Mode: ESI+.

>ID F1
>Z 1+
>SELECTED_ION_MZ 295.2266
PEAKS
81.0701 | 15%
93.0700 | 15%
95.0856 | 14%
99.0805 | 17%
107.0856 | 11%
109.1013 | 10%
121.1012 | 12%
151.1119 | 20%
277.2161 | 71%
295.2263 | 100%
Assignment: Ion formula C18H31O3+; adduct and structure open. Elutes at 485 s.
Peak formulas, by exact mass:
  81.0701 C6H9+
  93.0700 C7H9+
  95.0856 C7H11+
  99.0805 C6H11O+
  107.0856 C8H11+
  109.1013 C8H13+
  121.1012 C9H13+
  151.1119 C10H15O+
  277.2161 C18H29O2+ (H2O lost)
  295.2263 precursor

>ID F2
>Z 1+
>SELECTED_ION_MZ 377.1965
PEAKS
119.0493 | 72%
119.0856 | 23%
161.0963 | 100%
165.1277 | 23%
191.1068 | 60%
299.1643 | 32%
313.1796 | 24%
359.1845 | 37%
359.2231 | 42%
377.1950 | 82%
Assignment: C21H29O6+; most likely C21H28O6 as [M+H]+. No structure assigned. Elutes at 448 s.
Candidates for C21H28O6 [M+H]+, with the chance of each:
  picrasin B, COC1=C(C)C2CC(=O)OC3CC4C(C)CC(O)C(=O)C4(C)C(C1=O)C32C: 19%
  COC(=O)C12CCCC3(C(O)OC1)C1CC4=C(CC(=O)O4)C(C)C1CCC23: 5%
  none of these: 76%
Peak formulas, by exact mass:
  119.0493 C8H7O+
  119.0856 C9H11+
  161.0963 C11H13O+
  165.1277 C11H17O+
  191.1068 C12H15O2+
  299.1643 C19H23O3+ (C2H6O3 lost)
  313.1796 C20H25O3+ (CH2O2 + H2O lost)
  359.1845 C21H27O5+ (H2O lost)
  377.1950 precursor

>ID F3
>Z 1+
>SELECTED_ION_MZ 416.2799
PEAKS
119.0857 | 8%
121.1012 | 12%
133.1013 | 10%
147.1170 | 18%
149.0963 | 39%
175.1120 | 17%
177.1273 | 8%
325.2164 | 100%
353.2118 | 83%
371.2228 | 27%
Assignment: Ion formula C25H38NO4+; adduct and structure open. Elutes at 437 s.
Peak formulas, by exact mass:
  119.0857 C9H11+
  121.1012 C9H13+
  133.1013 C10H13+
  147.1170 C11H15+
  149.0963 C10H13O+
  175.1120 C12H15O+
  177.1273 C12H17O+
  325.2164 C22H29O2+ (C3H9NO2 lost)
  353.2118 C23H29O3+ (C2H9NO lost)
  371.2228 C23H31O4+ (C2H7N lost)

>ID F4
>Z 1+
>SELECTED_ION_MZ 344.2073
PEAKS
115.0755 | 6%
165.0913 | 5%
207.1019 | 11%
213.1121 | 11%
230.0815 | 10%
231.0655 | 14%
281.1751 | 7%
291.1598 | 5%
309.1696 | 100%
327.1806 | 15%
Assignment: C17H30NO6+; most likely C17H26O6 as [M+NH4]+. No structure assigned. Elutes at 460 s.
Peak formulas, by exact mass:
  115.0755 C6H11O2+
  165.0913 C10H13O2+
  213.1121 C11H17O4+
  281.1751 C16H25O4+ (CH5NO2 lost)
  291.1598 C17H23O4+ (2 H2O + NH3 lost)
  309.1696 C17H25O5+ (H2O + NH3 lost)
  327.1806 C17H27O6+ (NH3 lost)

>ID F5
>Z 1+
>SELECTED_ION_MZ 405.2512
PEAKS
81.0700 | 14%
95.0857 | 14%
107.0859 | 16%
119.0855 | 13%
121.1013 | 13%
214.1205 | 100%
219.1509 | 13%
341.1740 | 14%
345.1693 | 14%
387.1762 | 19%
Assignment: Ion formula C24H34N2NaO2+; adduct and structure open. Elutes at 469 s.
Peak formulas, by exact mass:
  81.0700 C6H9+
  95.0857 C7H11+
  107.0859 C8H11+
  119.0855 C9H11+
  121.1013 C9H13+
  214.1205 C12H17NNaO+

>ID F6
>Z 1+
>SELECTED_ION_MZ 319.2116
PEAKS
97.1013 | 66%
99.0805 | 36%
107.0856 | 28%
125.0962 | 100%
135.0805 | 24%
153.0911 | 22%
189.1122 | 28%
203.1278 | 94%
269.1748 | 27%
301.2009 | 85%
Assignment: C16H31O6+; most likely C16H30O6 as [M+H]+. No structure assigned. Elutes at 481 s.
Peak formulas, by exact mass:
  97.1013 C7H13+
  99.0805 C6H11O+
  107.0856 C8H11+
  125.0962 C8H13O+
  135.0805 C9H11O+
  153.0911 C9H13O2+
  189.1122 C9H17O4+
  203.1278 C10H19O4+
  269.1748 C15H25O4+ (CH6O2 lost)
  301.2009 C16H29O5+ (H2O lost)

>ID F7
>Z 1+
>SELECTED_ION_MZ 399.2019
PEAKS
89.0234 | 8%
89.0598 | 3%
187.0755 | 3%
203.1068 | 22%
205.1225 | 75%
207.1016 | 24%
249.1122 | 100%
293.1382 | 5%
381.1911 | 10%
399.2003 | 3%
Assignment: Ion formula probably C20H31O8+. This ion alone may not settle the call. Elutes at 448 s.
Peak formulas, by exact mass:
  89.0234 C3H5O3+
  203.1068 C13H15O2+
  205.1225 C13H17O2+
  207.1016 C12H15O3+
  249.1122 C14H17O4+
  293.1382 C16H21O5+
  381.1911 C20H29O7+ (H2O lost)
  399.2003 precursor

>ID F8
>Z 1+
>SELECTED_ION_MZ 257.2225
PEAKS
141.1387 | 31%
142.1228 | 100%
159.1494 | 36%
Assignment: Ion formula C14H29N2O2+; adduct and structure open. Likely class: Fatty Acyls. Elutes at 454 s.
Peak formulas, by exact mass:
  141.1387 C8H17N2+
  142.1228 C8H16NO+
  159.1494 C8H19N2O+ (C6H10O lost)

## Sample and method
Source given for the study: environmental samples
Instrument: Q Exactive
Study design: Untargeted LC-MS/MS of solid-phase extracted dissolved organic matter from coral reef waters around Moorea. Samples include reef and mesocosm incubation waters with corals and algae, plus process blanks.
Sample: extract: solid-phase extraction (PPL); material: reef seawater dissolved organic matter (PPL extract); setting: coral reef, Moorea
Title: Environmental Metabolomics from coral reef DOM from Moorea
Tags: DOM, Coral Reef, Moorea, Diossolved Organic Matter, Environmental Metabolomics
